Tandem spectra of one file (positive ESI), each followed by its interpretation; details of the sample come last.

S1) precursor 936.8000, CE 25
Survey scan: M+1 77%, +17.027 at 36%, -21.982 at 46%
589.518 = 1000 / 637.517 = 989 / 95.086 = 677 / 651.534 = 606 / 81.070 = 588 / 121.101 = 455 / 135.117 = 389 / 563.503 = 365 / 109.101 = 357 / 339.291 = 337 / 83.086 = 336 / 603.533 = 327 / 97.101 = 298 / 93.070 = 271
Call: [M+NH4]+ of TG 57:7, C60H102O6 (rule-based lipid annotation). Observed at 1021 s.
Assigned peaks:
  81.070 = C6H9+
  83.086 = C6H11+
  93.070 = C7H9+
  95.086 = C7H11+
  97.101 = C7H13+
  109.101 = C8H13+
  121.101 = C9H13+
  135.117 = C10H15+
  339.291 = C21H39O3+
  563.503 = C36H67O4+
  589.518 = C38H69O4+
  603.533 = C39H71O4+
  637.517 = C42H69O4+
  651.534 = C43H71O4+

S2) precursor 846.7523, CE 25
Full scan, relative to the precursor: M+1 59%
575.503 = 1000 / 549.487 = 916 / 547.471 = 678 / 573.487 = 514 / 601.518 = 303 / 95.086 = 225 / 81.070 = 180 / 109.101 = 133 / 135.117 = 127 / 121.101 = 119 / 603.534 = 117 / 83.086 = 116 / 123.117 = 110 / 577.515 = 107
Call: [M+NH4]+ of TG 50:3, C53H96O6 (rule-based lipid annotation). Observed at 1021 s.
Assigned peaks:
  81.070 = C6H9+
  83.086 = C6H11+
  95.086 = C7H11+
  109.101 = C8H13+
  121.101 = C9H13+
  123.117 = C9H15+
  135.117 = C10H15+
  547.471 = C35H63O4+
  549.487 = C35H65O4+
  573.487 = C37H65O4+
  575.503 = C37H67O4+
  601.518 = C39H69O4+
  603.534 = C39H71O4+

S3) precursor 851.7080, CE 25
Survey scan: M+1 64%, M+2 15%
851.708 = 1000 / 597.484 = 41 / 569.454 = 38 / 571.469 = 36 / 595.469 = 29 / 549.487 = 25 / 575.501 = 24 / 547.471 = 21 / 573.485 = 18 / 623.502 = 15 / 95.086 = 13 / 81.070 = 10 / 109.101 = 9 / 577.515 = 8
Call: C53H96NaO6+; most likely C53H96O6 as [M+Na]+. No structure assigned. (p = 0.94). Observed at 1021 s.
Assigned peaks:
  81.070 = C6H9+
  95.086 = C7H11+
  109.101 = C8H13+
  569.454 = C35H62NaO4+
  571.469 = C35H64NaO4+
  573.485 = C35H66NaO4+
  575.501 = C35H68NaO4+
  595.469 = C37H64NaO4+
  597.484 = C37H66NaO4+
  623.502 = C39H68NaO4+
  851.708 = C53H96NaO6+ precursor

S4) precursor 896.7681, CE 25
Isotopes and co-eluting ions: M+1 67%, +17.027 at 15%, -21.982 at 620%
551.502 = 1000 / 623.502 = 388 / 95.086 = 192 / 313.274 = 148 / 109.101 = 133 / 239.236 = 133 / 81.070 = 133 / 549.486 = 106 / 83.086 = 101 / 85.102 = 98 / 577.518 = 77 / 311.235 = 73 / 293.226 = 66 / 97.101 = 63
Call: C57H102NO6+; most likely C57H98O6 as [M+NH4]+. No structure assigned. (p = 0.99). Observed at 1021 s.
Assigned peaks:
  81.070 = C6H9+
  83.086 = C6H11+
  85.102 = C6H13+
  95.086 = C7H11+
  97.101 = C7H13+
  109.101 = C8H13+
  239.236 = C16H31O+
  293.226 = C22H29+
  313.274 = C19H37O3+
  551.502 = C35H67O4+
  577.518 = C37H69O4+
  623.502 = C41H67O4+

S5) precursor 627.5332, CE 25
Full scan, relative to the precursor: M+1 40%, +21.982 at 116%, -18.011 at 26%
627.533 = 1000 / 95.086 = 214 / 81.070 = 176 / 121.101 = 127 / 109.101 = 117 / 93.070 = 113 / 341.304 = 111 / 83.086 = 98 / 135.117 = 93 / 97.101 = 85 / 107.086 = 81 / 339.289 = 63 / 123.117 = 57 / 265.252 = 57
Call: The ion is C41H71O4+. Likely class: Glycerolipids. (p = 0.99). Observed at 1022 s.
Assigned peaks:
  81.070 = C6H9+
  83.086 = C6H11+
  93.070 = C7H9+
  95.086 = C7H11+
  97.101 = C7H13+
  107.086 = C8H11+
  109.101 = C8H13+
  121.101 = C9H13+
  123.117 = C9H15+
  135.117 = C10H15+
  339.289 = C21H39O3+
  341.304 = C21H41O3+
  627.533 = C41H71O4+ precursor

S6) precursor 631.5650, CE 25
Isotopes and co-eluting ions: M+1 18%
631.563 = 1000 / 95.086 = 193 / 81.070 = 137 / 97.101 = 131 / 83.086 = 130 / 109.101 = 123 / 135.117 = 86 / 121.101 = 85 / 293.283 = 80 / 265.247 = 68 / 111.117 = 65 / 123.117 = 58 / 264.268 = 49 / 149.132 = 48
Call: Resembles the [M+H-H2O]+ spectrum of DG 34:1 (m/z 577.5190); the precursor differs by +C4H6. Ion formula C41H75O4+. Treat the relationship as a lead only. Observed at 1022 s.
Assigned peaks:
  81.070 = C6H9+
  83.086 = C6H11+
  95.086 = C7H11+
  97.101 = C7H13+
  109.101 = C8H13+
  111.117 = C8H15+
  121.101 = C9H13+
  123.117 = C9H15+
  135.117 = C10H15+
  149.132 = C11H17+
  631.563 = C41H75O4+ precursor

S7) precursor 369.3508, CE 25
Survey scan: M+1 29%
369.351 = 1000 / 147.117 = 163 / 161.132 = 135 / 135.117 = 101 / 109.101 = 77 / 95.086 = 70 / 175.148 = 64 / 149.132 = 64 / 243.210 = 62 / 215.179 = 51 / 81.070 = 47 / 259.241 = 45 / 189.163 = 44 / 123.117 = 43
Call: The ion is C27H45+. Likely class: Steroids and steroid derivatives. (p = 1.00). Observed at 1022 s.
Assigned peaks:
  81.070 = C6H9+
  95.086 = C7H11+
  109.101 = C8H13+
  123.117 = C9H15+
  135.117 = C10H15+
  147.117 = C11H15+
  149.132 = C11H17+
  161.132 = C12H17+
  175.148 = C13H19+ loss of C14H26
  189.163 = C14H21+ loss of C13H24
  215.179 = C16H23+ loss of C11H22
  243.210 = C18H27+ loss of C9H18
  259.241 = C19H31+ loss of C8H14
  369.351 = C27H45+ precursor

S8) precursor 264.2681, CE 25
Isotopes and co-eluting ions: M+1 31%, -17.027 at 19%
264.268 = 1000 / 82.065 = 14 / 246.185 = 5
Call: The ion is C18H34N+. (p = 0.98). Observed at 1022 s.
Assigned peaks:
  82.065 = C5H8N+ loss of C13H26
  264.268 = C18H34N+ precursor

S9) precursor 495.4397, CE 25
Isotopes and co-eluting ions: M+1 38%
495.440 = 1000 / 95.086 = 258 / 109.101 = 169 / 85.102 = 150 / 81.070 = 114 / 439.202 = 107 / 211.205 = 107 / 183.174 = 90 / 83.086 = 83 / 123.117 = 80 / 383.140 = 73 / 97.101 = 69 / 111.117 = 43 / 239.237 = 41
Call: The ion is C31H59O4+. (p = 0.98). Observed at 1022 s.
Assigned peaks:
  81.070 = C6H9+
  83.086 = C6H11+
  85.102 = C6H13+
  95.086 = C7H11+
  97.101 = C7H13+
  109.101 = C8H13+
  111.117 = C8H15+
  123.117 = C9H15+
  183.174 = C12H23O+
  211.205 = C14H27O+
  239.237 = C16H31O+
  495.440 = C31H59O4+ precursor

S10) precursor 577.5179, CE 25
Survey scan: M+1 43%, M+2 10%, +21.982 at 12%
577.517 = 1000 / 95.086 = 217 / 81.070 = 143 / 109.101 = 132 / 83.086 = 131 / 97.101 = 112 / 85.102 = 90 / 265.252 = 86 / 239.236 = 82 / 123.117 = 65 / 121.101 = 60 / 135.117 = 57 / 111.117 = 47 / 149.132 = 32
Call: The ion is C37H69O4+. Likely class: Glycerolipids. (p = 1.00). Observed at 1023 s.
Assigned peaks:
  81.070 = C6H9+
  83.086 = C6H11+
  85.102 = C6H13+
  95.086 = C7H11+
  97.101 = C7H13+
  109.101 = C8H13+
  111.117 = C8H15+
  121.101 = C9H13+
  123.117 = C9H15+
  135.117 = C10H15+
  149.132 = C11H17+
  239.236 = C16H31O+
  265.252 = C18H33O+
  577.517 = C37H69O4+ precursor

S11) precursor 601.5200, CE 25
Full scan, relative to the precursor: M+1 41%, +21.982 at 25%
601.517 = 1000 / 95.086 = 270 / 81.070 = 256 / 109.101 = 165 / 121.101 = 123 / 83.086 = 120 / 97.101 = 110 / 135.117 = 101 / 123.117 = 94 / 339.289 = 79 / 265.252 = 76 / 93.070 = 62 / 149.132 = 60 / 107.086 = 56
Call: C39H69O4+; most likely C39H70O5 as [M+H-H2O]+. No structure assigned. Likely class: Glycerolipids. (p = 0.95). Observed at 1023 s.
Assigned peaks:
  81.070 = C6H9+
  83.086 = C6H11+
  93.070 = C7H9+
  95.086 = C7H11+
  97.101 = C7H13+
  107.086 = C8H11+
  109.101 = C8H13+
  121.101 = C9H13+
  123.117 = C9H15+
  135.117 = C10H15+
  149.132 = C11H17+
  339.289 = C21H39O3+
  601.517 = C39H69O4+ precursor

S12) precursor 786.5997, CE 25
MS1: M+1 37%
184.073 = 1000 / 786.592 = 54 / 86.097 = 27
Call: The ion is C44H85NO8P+. (p = 1.00). Observed at 1023 s.
Assigned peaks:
  184.073 = C5H15NO4P+

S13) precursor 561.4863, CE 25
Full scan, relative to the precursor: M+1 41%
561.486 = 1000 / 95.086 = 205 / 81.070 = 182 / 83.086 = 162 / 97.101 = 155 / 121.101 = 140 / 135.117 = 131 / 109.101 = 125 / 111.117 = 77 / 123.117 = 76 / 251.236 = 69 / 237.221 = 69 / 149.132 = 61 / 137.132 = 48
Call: The ion is C36H65O4+. (p = 1.00). Observed at 1023 s.
Assigned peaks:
  81.070 = C6H9+
  83.086 = C6H11+
  95.086 = C7H11+
  97.101 = C7H13+
  109.101 = C8H13+
  111.117 = C8H15+
  121.101 = C9H13+
  123.117 = C9H15+
  135.117 = C10H15+
  137.132 = C10H17+
  149.132 = C11H17+
  237.221 = C16H29O+
  251.236 = C17H31O+
  561.486 = C36H65O4+ precursor

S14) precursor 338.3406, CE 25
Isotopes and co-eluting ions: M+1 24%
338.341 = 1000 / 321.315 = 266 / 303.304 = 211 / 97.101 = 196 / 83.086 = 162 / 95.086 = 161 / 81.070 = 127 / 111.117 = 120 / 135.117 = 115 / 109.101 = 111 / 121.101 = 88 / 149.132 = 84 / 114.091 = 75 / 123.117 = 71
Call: C22H44NO+; most likely C22H43NO as [M+H]+. No structure assigned. Likely class: Fatty Acyls. (p = 0.98). Observed at 1023 s.
Assigned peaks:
  81.070 = C6H9+
  83.086 = C6H11+
  95.086 = C7H11+
  97.101 = C7H13+
  109.101 = C8H13+
  111.117 = C8H15+
  114.091 = C6H12NO+
  121.101 = C9H13+
  123.117 = C9H15+
  135.117 = C10H15+
  149.132 = C11H17+ loss of C11H27NO
  303.304 = C22H39+ loss of H2O + NH3
  321.315 = C22H41O+ loss of NH3
  338.341 = C22H44NO+ precursor

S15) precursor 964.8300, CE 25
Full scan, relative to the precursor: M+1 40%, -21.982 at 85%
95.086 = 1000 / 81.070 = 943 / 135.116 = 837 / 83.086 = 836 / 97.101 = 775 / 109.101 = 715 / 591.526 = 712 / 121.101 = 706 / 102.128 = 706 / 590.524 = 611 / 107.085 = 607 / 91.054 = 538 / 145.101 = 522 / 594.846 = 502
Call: The ion is C62H110NO6+. Likely class: Glycerolipids. (p = 1.00). Observed at 1023 s.
Assigned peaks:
  81.070 = C6H9+
  83.086 = C6H11+
  91.054 = C7H7+
  95.086 = C7H11+
  97.101 = C7H13+
  107.085 = C8H11+
  109.101 = C8H13+
  121.101 = C9H13+
  135.116 = C10H15+
  145.101 = C11H13+

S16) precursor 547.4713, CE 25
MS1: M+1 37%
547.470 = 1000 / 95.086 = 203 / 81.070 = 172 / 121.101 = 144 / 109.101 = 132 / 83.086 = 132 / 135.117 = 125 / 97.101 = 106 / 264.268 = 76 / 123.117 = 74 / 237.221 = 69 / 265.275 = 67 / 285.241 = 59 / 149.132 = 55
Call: The ion is C35H63O4+. Likely class: Glycerolipids. (p = 0.99). Observed at 1025 s.
Assigned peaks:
  81.070 = C6H9+
  83.086 = C6H11+
  95.086 = C7H11+
  97.101 = C7H13+
  109.101 = C8H13+
  121.101 = C9H13+
  123.117 = C9H15+
  135.117 = C10H15+
  149.132 = C11H17+
  237.221 = C16H29O+
  547.470 = C35H63O4+ precursor

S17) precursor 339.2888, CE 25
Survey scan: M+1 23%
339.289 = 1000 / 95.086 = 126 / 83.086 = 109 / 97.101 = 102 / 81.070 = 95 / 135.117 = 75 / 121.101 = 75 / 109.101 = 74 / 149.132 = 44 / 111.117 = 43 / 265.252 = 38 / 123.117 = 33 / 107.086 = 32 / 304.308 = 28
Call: The ion is C21H39O3+. Likely class: Glycerolipids. Possibly formed in the source. (p = 1.00). Observed at 1025 s.
Assigned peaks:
  81.070 = C6H9+
  83.086 = C6H11+
  95.086 = C7H11+
  97.101 = C7H13+
  107.086 = C8H11+
  109.101 = C8H13+
  111.117 = C8H15+
  121.101 = C9H13+
  123.117 = C9H15+
  135.117 = C10H15+
  149.132 = C11H17+ loss of C10H22O3
  265.252 = C18H33O+ loss of C3H6O2
  339.289 = C21H39O3+ precursor

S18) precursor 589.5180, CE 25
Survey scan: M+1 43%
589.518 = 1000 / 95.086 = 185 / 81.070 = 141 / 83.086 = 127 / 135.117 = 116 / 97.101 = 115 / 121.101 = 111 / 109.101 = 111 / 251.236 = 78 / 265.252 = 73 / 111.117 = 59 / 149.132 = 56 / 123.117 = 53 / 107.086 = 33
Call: The ion is C38H69O4+. Likely class: Glycerolipids. (p = 0.99). Observed at 1025 s.
Assigned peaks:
  81.070 = C6H9+
  83.086 = C6H11+
  95.086 = C7H11+
  97.101 = C7H13+
  107.086 = C8H11+
  109.101 = C8H13+
  111.117 = C8H15+
  121.101 = C9H13+
  123.117 = C9H15+
  135.117 = C10H15+
  149.132 = C11H17+
  251.236 = C17H31O+
  265.252 = C18H33O+
  589.518 = C38H69O4+ precursor

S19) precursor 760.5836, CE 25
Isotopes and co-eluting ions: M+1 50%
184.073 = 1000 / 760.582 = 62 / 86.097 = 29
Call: C42H83NO8P+; most likely C42H82NO8P as [M+H]+. No structure assigned. Likely class: Glycerophospholipids. (p = 0.94). Observed at 1025 s.
Assigned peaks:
  184.073 = C5H15NO4P+
  760.582 = C42H83NO8P+ precursor

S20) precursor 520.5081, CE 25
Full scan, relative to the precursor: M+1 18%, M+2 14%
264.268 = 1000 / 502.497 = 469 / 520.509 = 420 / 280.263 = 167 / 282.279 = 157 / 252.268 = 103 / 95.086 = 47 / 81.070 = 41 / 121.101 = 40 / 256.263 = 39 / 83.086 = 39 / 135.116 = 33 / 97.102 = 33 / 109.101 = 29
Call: Cer 18:1;O2/16:0, C34H67NO3, [M+H-H2O]+; ceramide by its class-specific fragments. Observed at 1026 s.
Assigned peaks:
  81.070 = C6H9+
  95.086 = C7H11+
  252.268 = C17H34N+
  264.268 = C18H34N+
  280.263 = C18H34NO+
  282.279 = C18H36NO+
  502.497 = C34H64NO+ loss of H2O
  520.509 = C34H66NO2+ precursor

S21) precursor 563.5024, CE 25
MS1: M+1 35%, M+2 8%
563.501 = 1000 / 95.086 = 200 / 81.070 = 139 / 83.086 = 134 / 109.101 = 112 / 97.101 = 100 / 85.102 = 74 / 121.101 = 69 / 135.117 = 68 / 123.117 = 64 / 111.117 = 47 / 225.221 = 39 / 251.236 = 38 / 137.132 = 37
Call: The ion is C36H67O4+. Likely class: Glycerolipids. (p = 0.99). Observed at 1026 s.
Assigned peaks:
  81.070 = C6H9+
  83.086 = C6H11+
  85.102 = C6H13+
  95.086 = C7H11+
  97.101 = C7H13+
  109.101 = C8H13+
  111.117 = C8H15+
  121.101 = C9H13+
  123.117 = C9H15+
  135.117 = C10H15+
  137.132 = C10H17+
  225.221 = C15H29O+
  251.236 = C17H31O+
  563.501 = C36H67O4+ precursor

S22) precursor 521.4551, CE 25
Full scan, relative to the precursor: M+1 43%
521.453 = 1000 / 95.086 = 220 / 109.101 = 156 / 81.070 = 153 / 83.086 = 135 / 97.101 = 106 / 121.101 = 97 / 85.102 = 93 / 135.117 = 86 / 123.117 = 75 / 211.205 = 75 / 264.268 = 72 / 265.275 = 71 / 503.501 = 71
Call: No annotation. Observed at 1027 s.

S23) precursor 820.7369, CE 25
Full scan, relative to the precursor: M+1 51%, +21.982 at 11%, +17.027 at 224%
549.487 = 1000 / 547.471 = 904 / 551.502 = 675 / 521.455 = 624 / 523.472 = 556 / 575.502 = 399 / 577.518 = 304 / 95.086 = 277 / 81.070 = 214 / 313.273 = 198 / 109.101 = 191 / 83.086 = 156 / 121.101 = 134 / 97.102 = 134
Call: Level 3: TG 48:2 | C51H94O6 | [M+NH4]+. Observed at 1027 s.
Assigned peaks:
  81.070 = C6H9+
  83.086 = C6H11+
  95.086 = C7H11+
  97.102 = C7H13+
  109.101 = C8H13+
  121.101 = C9H13+
  313.273 = C19H37O3+
  521.455 = C33H61O4+
  523.472 = C33H63O4+
  547.471 = C35H63O4+
  549.487 = C35H65O4+
  551.502 = C35H67O4+
  575.502 = C37H67O4+
  577.518 = C37H69O4+

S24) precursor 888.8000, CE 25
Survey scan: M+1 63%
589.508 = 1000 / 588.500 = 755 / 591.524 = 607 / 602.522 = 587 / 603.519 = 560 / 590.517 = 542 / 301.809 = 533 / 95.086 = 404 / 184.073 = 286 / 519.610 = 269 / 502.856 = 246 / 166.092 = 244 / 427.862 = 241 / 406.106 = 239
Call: The ion is C56H106NO6+. Likely class: Glycerolipids. (p = 0.95). Observed at 1027 s.
Assigned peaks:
  95.086 = C7H11+
  184.073 = C9H12O4+•
  588.500 = C37H66NO4+
  589.508 = C37H67NO4+•
  590.517 = C37H68NO4+
  591.524 = C37H69NO4+•

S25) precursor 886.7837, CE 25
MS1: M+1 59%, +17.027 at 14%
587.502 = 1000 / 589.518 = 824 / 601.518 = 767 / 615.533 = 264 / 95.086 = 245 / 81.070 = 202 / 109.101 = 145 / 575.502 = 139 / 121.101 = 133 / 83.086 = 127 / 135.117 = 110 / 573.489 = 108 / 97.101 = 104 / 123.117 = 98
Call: [M+NH4]+ of TG 53:4, C56H100O6 (rule-based lipid annotation). Observed at 1027 s.
Assigned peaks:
  81.070 = C6H9+
  83.086 = C6H11+
  95.086 = C7H11+
  97.101 = C7H13+
  109.101 = C8H13+
  121.101 = C9H13+
  123.117 = C9H15+
  135.117 = C10H15+
  573.489 = C37H65O4+
  575.502 = C37H67O4+
  587.502 = C38H67O4+
  589.518 = C38H69O4+
  601.518 = C39H69O4+
  615.533 = C40H71O4+

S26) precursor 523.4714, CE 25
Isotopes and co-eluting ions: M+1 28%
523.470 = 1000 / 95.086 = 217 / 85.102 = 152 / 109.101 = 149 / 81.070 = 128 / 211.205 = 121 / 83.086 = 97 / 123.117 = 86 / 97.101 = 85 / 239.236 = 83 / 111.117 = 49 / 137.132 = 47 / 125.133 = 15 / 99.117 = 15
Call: Ion formula probably C33H63O4+. (p = 0.66). Observed at 1027 s.
Assigned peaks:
  81.070 = C6H9+
  83.086 = C6H11+
  85.102 = C6H13+
  95.086 = C7H11+
  97.101 = C7H13+
  99.117 = C7H15+
  109.101 = C8H13+
  111.117 = C8H15+
  123.117 = C9H15+
  125.133 = C9H17+
  137.132 = C10H17+
  211.205 = C14H27O+
  239.236 = C16H31O+
  523.470 = C33H63O4+ precursor

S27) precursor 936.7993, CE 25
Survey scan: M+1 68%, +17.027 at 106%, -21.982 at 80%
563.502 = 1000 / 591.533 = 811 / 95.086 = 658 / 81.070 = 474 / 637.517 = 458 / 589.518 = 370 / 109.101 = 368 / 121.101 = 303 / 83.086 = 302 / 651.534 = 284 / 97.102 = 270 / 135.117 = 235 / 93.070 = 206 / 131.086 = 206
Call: Level 3: TG 57:7 | C60H102O6 | [M+NH4]+. Observed at 1027 s.
Assigned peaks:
  81.070 = C6H9+
  83.086 = C6H11+
  93.070 = C7H9+
  95.086 = C7H11+
  97.102 = C7H13+
  109.101 = C8H13+
  121.101 = C9H13+
  131.086 = C10H11+
  135.117 = C10H15+
  589.518 = C38H69O4+
  651.534 = C43H71O4+

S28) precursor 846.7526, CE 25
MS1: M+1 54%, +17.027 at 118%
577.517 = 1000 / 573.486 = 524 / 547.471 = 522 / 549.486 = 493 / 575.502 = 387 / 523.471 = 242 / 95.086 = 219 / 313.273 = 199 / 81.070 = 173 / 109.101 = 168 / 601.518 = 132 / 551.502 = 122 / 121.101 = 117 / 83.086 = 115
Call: Lipid: TG 50:3 (C53H96O6, [M+NH4]+). Observed at 1028 s.
Assigned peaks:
  81.070 = C6H9+
  83.086 = C6H11+
  95.086 = C7H11+
  109.101 = C8H13+
  121.101 = C9H13+
  313.273 = C19H37O3+
  523.471 = C33H63O4+
  549.486 = C35H65O4+
  551.502 = C35H67O4+
  573.486 = C37H65O4+
  575.502 = C37H67O4+
  601.518 = C39H69O4+

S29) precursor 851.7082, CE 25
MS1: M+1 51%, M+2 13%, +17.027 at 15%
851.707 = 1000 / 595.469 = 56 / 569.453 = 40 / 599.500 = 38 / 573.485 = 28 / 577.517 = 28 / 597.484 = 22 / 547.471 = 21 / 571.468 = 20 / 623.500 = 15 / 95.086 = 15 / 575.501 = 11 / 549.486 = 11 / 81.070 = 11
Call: C53H96NaO6+; most likely C53H96O6 as [M+Na]+. No structure assigned. Likely class: Glycerolipids. (p = 0.95). Observed at 1028 s.
Assigned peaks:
  81.070 = C6H9+
  95.086 = C7H11+
  549.486 = C33H66NaO4+
  569.453 = C35H62NaO4+
  573.485 = C35H66NaO4+
  575.501 = C35H68NaO4+
  577.517 = C35H70NaO4+
  595.469 = C37H64NaO4+
  599.500 = C37H68NaO4+
  623.500 = C39H68NaO4+
  851.707 = C53H96NaO6+ precursor

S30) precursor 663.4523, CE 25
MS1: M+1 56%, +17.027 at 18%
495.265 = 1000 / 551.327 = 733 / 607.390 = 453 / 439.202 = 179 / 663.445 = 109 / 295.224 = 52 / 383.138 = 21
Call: Neutral formula C42H63O4P ([M+H]+); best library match Tris(2,4-di-tert-butylphenyl)phosphate, SMILES c1(C(C)(C)C)cc(C(C)(C)C)ccc1OP(=O)(Oc1ccc(C(C)(C)C)cc1C(C)(C)C)Oc1ccc(C(C)(C)C)cc1C(C)(C)C. Compound class: Organic acids and derivatives / Organic phosphoric acids and derivatives. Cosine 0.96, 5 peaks. Observed at 1028 s.
Assigned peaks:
  439.202 = C26H32O4P+
  495.265 = C30H40O4P+ loss of C12H24
  551.327 = C34H48O4P+ loss of C8H16
  607.390 = C38H56O4P+ loss of C4H8

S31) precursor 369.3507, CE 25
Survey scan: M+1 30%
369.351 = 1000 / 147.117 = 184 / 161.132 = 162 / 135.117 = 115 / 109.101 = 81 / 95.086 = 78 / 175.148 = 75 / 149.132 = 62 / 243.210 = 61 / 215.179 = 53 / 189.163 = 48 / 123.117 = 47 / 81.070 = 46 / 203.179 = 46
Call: The ion is C27H45+. Likely class: Steroids and steroid derivatives. (p = 1.00). Observed at 1028 s.
Assigned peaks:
  81.070 = C6H9+
  95.086 = C7H11+
  109.101 = C8H13+
  123.117 = C9H15+
  135.117 = C10H15+
  147.117 = C11H15+
  149.132 = C11H17+
  161.132 = C12H17+
  175.148 = C13H19+ loss of C14H26
  189.163 = C14H21+ loss of C13H24
  203.179 = C15H23+ loss of C12H22
  215.179 = C16H23+ loss of C11H22
  243.210 = C18H27+ loss of C9H18
  369.351 = C27H45+ precursor

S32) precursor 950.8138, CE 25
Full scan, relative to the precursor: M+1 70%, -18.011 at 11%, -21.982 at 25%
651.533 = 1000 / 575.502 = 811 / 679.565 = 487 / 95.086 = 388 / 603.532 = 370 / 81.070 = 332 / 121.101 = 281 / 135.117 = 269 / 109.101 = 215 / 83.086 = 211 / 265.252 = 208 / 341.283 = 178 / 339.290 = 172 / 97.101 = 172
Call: Level 3: TG 58:7 | C61H104O6 | [M+NH4]+. Observed at 1028 s.
Assigned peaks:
  81.070 = C6H9+
  83.086 = C6H11+
  95.086 = C7H11+
  97.101 = C7H13+
  109.101 = C8H13+
  121.101 = C9H13+
  135.117 = C10H15+
  265.252 = C18H33O+
  339.290 = C21H39O3+
  575.502 = C37H67O4+
  679.565 = C45H75O4+

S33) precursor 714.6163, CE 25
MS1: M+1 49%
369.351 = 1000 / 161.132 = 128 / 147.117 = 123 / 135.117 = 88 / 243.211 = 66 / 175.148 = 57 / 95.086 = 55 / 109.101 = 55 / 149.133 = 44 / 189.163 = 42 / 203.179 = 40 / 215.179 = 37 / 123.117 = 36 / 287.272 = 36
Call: [M+NH4]+ of CE 22:6, C49H76O2 (rule-based lipid annotation). Observed at 1029 s.
Assigned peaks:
  95.086 = C7H11+
  109.101 = C8H13+
  135.117 = C10H15+
  147.117 = C11H15+
  149.133 = C11H17+
  161.132 = C12H17+
  175.148 = C13H19+
  189.163 = C14H21+
  243.211 = C18H27+
  369.351 = C27H45+

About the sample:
Species: Homo sapiens
Instrument: ABI Sciex 6600 TripleTOF
Study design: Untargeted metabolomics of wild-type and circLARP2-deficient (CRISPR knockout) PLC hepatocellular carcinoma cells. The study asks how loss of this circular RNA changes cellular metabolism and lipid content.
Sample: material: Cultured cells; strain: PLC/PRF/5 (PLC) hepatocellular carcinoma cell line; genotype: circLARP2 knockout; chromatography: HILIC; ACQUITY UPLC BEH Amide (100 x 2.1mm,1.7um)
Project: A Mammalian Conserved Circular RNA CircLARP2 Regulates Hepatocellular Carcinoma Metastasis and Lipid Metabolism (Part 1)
